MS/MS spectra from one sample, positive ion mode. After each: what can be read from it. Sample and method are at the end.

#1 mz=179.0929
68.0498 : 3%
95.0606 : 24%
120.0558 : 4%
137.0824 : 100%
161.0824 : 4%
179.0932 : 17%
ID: Ion formula C8H11N4O+; adduct and structure open. Elutes at 3 s.
Peaks: 95.0606: C5H7N2+ (loss of C3H4N2O) | 137.0824: C6H9N4+ (loss of C2H2O) | 161.0824: C8H9N4+ (loss of H2O) | 179.0932: C8H11N4O+ (precursor)

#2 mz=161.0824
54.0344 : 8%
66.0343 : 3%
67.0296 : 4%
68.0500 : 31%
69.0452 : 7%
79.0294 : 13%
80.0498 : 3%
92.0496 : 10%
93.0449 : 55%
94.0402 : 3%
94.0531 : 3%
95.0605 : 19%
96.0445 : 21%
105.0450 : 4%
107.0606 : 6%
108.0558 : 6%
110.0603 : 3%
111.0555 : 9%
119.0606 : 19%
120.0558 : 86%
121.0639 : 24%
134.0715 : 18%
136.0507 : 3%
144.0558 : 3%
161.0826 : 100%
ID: Ion formula C8H9N4+; adduct and structure open. Elutes at 3 s.
Peaks: 54.0344: C3H4N+ | 67.0296: C3H3N2+ (loss of C5H6N2) | 68.0500: C4H6N+ (loss of C4H3N3) | 69.0452: C3H5N2+ (loss of C5H4N2) | 79.0294: C4H3N2+ (loss of C4H6N2) | 92.0496: C6H6N+ (loss of C2H3N3) | 93.0449: C5H5N2+ (loss of C3H4N2) | 95.0605: C5H7N2+ (loss of C3H2N2) | 105.0450: C6H5N2+ (loss of C2H4N2) | 107.0606: C6H7N2+ (loss of C2H2N2) | 108.0558: C5H6N3+ (loss of C3H3N) | 119.0606: C7H7N2+ (loss of CH2N2) | 120.0558: C6H6N3+ (loss of C2H3N) | 121.0639: C6H7N3+• | 134.0715: C7H8N3+ (loss of HCN) | 161.0826: C8H9N4+ (precursor)

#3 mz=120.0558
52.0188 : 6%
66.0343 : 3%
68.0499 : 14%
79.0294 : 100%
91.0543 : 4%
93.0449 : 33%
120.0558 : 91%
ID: Ion formula C6H6N3+; adduct and structure open. Elutes at 14 s.
Peaks: 52.0188: C3H2N+ (loss of C3H4N2) | 79.0294: C4H3N2+ (loss of C2H3N) | 93.0449: C5H5N2+ (loss of HCN) | 120.0558: C6H6N3+ (precursor)

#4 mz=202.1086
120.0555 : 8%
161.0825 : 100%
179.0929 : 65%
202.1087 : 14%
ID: Ion formula C10H12N5+; adduct and structure open. Elutes at 15 s.
Peaks: 120.0555: C6H6N3+ (loss of C4H6N2) | 161.0825: C8H9N4+ (loss of C2H3N) | 202.1087: C10H12N5+ (precursor)

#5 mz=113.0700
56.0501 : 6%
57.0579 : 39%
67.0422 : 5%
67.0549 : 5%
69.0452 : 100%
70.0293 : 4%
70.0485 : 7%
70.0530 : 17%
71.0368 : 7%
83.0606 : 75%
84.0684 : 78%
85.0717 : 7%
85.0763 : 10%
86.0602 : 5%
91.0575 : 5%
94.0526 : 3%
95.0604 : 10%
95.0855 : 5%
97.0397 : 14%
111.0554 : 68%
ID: Ion formula C5H9N2O+; adduct and structure open. Elutes at 15 s.
Peaks: 56.0501: C3H6N+ (loss of C2H3NO) | 69.0452: C3H5N2+ (loss of C2H4O) | 70.0293: C3H4NO+ (loss of C2H5N) | 83.0606: C4H7N2+ (loss of CH2O) | 85.0763: C4H9N2+ (loss of CO) | 86.0602: C4H8NO+ (loss of HCN) | 95.0604: C5H7N2+ (loss of H2O) | 97.0397: C4H5N2O+ (loss of CH4)

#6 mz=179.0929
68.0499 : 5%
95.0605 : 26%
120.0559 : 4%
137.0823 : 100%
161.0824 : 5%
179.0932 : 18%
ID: Ion formula C8H11N4O+; adduct and structure open. Elutes at 23 s.
Peaks: 68.0499: C4H6N+ | 95.0605: C5H7N2+ (loss of C3H4N2O) | 137.0823: C6H9N4+ (loss of C2H2O) | 161.0824: C8H9N4+ (loss of H2O) | 179.0932: C8H11N4O+ (precursor)

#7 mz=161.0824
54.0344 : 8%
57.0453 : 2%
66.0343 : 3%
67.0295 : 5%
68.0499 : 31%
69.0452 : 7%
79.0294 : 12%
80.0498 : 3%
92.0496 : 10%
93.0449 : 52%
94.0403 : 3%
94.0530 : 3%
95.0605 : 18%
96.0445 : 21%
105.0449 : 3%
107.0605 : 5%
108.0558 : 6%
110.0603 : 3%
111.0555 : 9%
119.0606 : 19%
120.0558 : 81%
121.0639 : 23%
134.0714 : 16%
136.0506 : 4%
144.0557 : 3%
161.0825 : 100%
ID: Ion formula C8H9N4+; adduct and structure open. Elutes at 28 s.
Peaks: 54.0344: C3H4N+ | 67.0295: C3H3N2+ (loss of C5H6N2) | 68.0499: C4H6N+ (loss of C4H3N3) | 69.0452: C3H5N2+ (loss of C5H4N2) | 79.0294: C4H3N2+ (loss of C4H6N2) | 92.0496: C6H6N+ (loss of C2H3N3) | 93.0449: C5H5N2+ (loss of C3H4N2) | 95.0605: C5H7N2+ (loss of C3H2N2) | 107.0605: C6H7N2+ (loss of C2H2N2) | 108.0558: C5H6N3+ (loss of C3H3N) | 119.0606: C7H7N2+ (loss of CH2N2) | 120.0558: C6H6N3+ (loss of C2H3N) | 121.0639: C6H7N3+• | 134.0714: C7H8N3+ (loss of HCN) | 161.0825: C8H9N4+ (precursor)

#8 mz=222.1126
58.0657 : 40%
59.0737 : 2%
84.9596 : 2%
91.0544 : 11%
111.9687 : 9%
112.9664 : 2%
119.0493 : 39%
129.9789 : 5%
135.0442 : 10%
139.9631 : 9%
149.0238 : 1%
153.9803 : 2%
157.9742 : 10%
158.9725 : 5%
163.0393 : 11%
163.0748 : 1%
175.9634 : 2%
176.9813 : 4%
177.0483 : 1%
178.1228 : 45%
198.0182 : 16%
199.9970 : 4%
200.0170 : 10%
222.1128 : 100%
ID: Ion formula C12H16NO3+; adduct and structure open. Elutes at 37 s.
Ranked candidates for C12H16NO3 [M]+: C[N+](C)(C)CC(=O)c1ccc(C(=O)O)cc1 (in silico) (10%) | C[N+](C)(C)C(C(=O)O)C(=O)c1ccccc1 (in silico) (10%) | something else (80%)
Peaks: 58.0657: C3H8N+ | 91.0544: C7H7+ | 119.0493: C8H7O+ | 135.0442: C8H7O2+ (loss of C4H9NO) | 163.0393: C9H7O3+ (loss of C3H9N) | 178.1228: C11H16NO+ (loss of CO2) | 222.1128: C12H16NO3+ (precursor)

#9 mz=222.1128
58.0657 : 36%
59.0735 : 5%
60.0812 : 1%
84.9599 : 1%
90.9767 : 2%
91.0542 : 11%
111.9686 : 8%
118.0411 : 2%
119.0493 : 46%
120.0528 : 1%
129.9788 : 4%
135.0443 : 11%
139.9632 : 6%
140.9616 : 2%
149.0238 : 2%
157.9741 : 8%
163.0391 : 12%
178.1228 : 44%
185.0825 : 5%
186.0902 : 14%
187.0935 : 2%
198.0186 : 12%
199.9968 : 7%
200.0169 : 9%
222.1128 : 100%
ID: Ion formula C12H16NO3+; adduct and structure open. Elutes at 68 s.
Ranked candidates for C12H16NO3 [M]+: C[N+](C)(C)CC(=O)c1ccc(C(=O)O)cc1 (in silico) (10%) | C[N+](C)(C)C(C(=O)O)C(=O)c1ccccc1 (in silico) (10%) | something else (80%)
Peaks: 58.0657: C3H8N+ | 91.0542: C7H7+ | 119.0493: C8H7O+ | 135.0443: C8H7O2+ (loss of C4H9NO) | 149.0238: C8H5O3+ (loss of C4H11N) | 163.0391: C9H7O3+ (loss of C3H9N) | 178.1228: C11H16NO+ (loss of CO2) | 222.1128: C12H16NO3+ (precursor)

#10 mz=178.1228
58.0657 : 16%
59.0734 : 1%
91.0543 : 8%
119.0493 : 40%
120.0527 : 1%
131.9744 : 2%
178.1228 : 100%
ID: Ion formula C11H16NO+; adduct and structure open. Class: Benzene and substituted derivatives. May be an in-source fragment. Elutes at 88 s.
Peaks: 58.0657: C3H8N+ | 91.0543: C7H7+ (loss of C4H9NO) | 119.0493: C8H7O+ (loss of C3H9N) | 178.1228: C11H16NO+ (precursor)

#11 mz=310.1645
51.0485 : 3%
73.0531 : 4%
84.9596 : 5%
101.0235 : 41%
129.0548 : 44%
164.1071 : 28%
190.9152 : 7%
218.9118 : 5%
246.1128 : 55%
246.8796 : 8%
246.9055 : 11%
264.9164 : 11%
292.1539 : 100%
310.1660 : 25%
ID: Ion formula C16H24NO5+; adduct and structure open. Elutes at 89 s.
Peaks: 101.0235: C4H5O3+ | 129.0548: C6H9O3+ | 164.1071: C10H14NO+ | 246.1128: C14H16NO3+ (loss of C2H8O2) | 292.1539: C16H22NO4+ (loss of H2O) | 310.1660: C16H24NO5+ (precursor)

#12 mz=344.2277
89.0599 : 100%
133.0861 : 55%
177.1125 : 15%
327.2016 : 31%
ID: [M+NH4]+ of C14H30O8: heptaethylene glycol, OCCOCCOCCOCCOCCOCCOCCO. Class: Organooxygen compounds. Elutes at 105 s.
Ranked candidates for C14H30O8 [M+NH4]+: heptaethylene glycol, OCCOCCOCCOCCOCCOCCOCCO (96%) | something else (4%)
Peaks: 89.0599: C4H9O2+ | 133.0861: C6H13O3+ | 177.1125: C8H17O4+ | 327.2016: C14H31O8+ (loss of NH3)

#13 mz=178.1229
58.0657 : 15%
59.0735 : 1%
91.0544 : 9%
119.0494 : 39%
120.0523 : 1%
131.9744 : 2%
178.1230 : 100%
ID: Ion formula C11H16NO+; adduct and structure open. Class: Benzene and substituted derivatives. May be an in-source fragment. Elutes at 108 s.
Peaks: 58.0657: C3H8N+ | 91.0544: C7H7+ (loss of C4H9NO) | 119.0494: C8H7O+ (loss of C3H9N) | 178.1230: C11H16NO+ (precursor)

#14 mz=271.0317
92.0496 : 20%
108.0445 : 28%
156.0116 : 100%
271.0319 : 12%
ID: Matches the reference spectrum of sulfamethizole. Formula C9H10N4O2S2, ion [M+H]+, structure Cc1nnc(NS(=O)(=O)c2ccc(N)cc2)s1. Compound class: Benzenoids / Benzene and substituted derivatives. Elutes at 129 s.
Peaks: 92.0496: C6H6N+ | 108.0445: C6H6NO+ | 156.0116: C6H6NO2S+ | 271.0319: C9H11N4O2S2+ (precursor)

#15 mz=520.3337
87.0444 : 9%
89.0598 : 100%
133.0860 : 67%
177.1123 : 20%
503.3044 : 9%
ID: C22H46O12, seen as [M+NH4]+. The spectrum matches undecaethylene glycol, OCCOCCOCCOCCOCCOCCOCCOCCOCCOCCOCCO (MSI level 2). Elutes at 139 s.
Peaks: 87.0444: C4H7O2+ | 89.0598: C4H9O2+ | 133.0860: C6H13O3+ | 177.1123: C8H17O4+ | 503.3044: C22H47O12+ (loss of NH3)

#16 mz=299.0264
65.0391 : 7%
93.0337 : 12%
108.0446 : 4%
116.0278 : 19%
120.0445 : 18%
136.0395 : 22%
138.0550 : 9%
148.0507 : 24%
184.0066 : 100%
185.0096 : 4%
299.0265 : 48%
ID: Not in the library, but it fragments like sulfamethizole (Cc1nnc(NS(=O)(=O)c2ccc(N)cc2)s1) offset by +27.9949 = +CO. Ion C10H11N4O3S2+, neutral C10H10N4O3S2. Treat the relationship as a lead only. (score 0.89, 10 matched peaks). Elutes at 141 s.
Peaks: 65.0391: C5H5+ | 93.0337: C6H5O+ | 108.0446: C6H6NO+ | 116.0278: C3H6N3S+ | 120.0445: C7H6NO+ | 136.0395: C7H6NO2+ | 138.0550: C7H8NO2+ | 148.0507: C7H6N3O+ | 184.0066: C7H6NO3S+ | 299.0265: C10H11N4O3S2+ (precursor)

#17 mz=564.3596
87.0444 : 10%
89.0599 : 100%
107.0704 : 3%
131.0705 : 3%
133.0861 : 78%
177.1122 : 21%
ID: C24H50O13, seen as [M+NH4]+. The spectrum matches dodecaethylene glycol, OCCOCCOCCOCCOCCOCCOCCOCCOCCOCCOCCOCCO (MSI level 2). Regioisomers cannot be ruled out by MS2. (Organooxygen compounds). Elutes at 144 s.
Peaks: 87.0444: C4H7O2+ | 89.0599: C4H9O2+ | 131.0705: C6H11O3+ | 133.0861: C6H13O3+ | 177.1122: C8H17O4+

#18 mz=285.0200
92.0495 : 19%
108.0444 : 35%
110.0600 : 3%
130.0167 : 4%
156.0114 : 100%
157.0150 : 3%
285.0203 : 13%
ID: Neutral formula C10H9ClN4O2S ([M+H]+); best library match Sulfachloropyridazine, SMILES Nc1ccc(S(=O)(=O)Nc2ccc(Cl)nn2)cc1. Ambiguous: Sulfaclozine (Nc1ccc(S(=O)(=O)Nc2cncc(Cl)n2)cc1) fits too. Class: Benzenoids / Benzene and substituted derivatives. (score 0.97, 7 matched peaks). Elutes at 147 s.
Peaks: 92.0495: C6H6N+ | 108.0444: C6H6NO+ | 110.0600: C6H8NO+ | 130.0167: C4H5ClN3+ | 156.0114: C6H6NO2S+ | 285.0203: C10H10ClN4O2S+ (precursor)

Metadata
Source: Homo sapiens
Instrument: Q Exactive
Method: C18 positive ESI, Q Exactive
Project: Amerindians UrbanizationGradient
